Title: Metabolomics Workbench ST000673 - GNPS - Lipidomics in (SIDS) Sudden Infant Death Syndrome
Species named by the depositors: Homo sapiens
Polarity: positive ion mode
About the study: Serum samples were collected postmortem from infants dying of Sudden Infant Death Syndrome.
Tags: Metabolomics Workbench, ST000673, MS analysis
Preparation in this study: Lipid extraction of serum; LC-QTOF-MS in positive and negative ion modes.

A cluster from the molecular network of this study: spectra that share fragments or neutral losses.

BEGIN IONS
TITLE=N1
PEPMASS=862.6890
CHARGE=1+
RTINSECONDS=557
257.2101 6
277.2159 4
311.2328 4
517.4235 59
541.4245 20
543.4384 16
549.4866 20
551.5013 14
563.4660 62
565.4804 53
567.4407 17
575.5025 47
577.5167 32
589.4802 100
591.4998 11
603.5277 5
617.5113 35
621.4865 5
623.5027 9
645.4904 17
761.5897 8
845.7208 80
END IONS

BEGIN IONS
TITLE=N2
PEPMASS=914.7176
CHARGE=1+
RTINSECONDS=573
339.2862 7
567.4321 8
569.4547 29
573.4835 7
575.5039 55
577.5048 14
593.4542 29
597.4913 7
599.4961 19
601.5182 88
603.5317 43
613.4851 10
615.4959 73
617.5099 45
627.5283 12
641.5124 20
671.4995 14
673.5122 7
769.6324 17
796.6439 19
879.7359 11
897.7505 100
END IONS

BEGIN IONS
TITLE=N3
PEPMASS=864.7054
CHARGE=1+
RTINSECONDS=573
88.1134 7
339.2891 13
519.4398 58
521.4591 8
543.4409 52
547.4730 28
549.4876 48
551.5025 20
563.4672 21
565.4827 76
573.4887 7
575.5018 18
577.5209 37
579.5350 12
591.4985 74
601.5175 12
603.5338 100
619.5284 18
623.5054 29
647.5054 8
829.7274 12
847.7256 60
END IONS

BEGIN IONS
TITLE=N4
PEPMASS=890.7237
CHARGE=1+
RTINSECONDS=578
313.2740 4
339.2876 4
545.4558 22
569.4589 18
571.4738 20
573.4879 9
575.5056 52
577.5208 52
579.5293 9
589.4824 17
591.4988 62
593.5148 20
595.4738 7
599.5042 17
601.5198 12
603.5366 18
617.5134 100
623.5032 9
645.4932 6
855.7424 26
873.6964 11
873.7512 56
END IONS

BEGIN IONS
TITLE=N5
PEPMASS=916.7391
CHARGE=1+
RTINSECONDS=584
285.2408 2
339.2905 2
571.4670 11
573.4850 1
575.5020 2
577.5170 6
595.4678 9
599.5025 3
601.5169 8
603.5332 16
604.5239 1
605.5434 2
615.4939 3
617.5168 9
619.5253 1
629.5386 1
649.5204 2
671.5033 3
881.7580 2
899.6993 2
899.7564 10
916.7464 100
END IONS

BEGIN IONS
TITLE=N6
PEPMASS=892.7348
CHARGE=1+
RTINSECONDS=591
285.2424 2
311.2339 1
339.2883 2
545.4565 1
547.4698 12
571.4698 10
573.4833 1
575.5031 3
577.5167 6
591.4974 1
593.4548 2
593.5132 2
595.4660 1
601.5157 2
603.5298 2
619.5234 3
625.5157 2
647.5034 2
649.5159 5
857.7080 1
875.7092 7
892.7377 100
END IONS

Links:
N4 - N3: 26.0183 (+C2H2)
N5 - N3: 52.0337 (+C4H4)
N3 - N1: 2.0164 (+H2)
N2 - N3: 50.0122 (+C4H2)
N6 - N3: 28.0294 (+C2H4)

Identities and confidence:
N3: Lipid: TG 52:8 (C55H90O6, [M+NH4]+). Only the total of carbons and double bonds is known.
N4: Best ion formula, uncertain: C57H96NO6+.
N5: Level 4: C59H98NO6+.
N1: Lipid: TG 52:9 (C55H88O6, [M+NH4]+). Sum composition; the individual chains are not resolved.
N2: Fragments: 615.4959 C39H67O5+, 601.5182 C39H69O4+. [M+NH4]+ of TG 56:11, C59H92O6 (rule-based lipid annotation). Only the total of carbons and double bonds is known.
N6: Main product ions: 875.7092 C57H95O6+, 649.5159 C43H69O4+, 577.5167 C37H69O4+, 575.5031 C37H67O4+, 571.4698 C37H63O4+, 547.4698 C35H63O4+. Lipid: TG 54:8 (C57H94O6, [M+NH4]+). Only the total of carbons and double bonds is known.
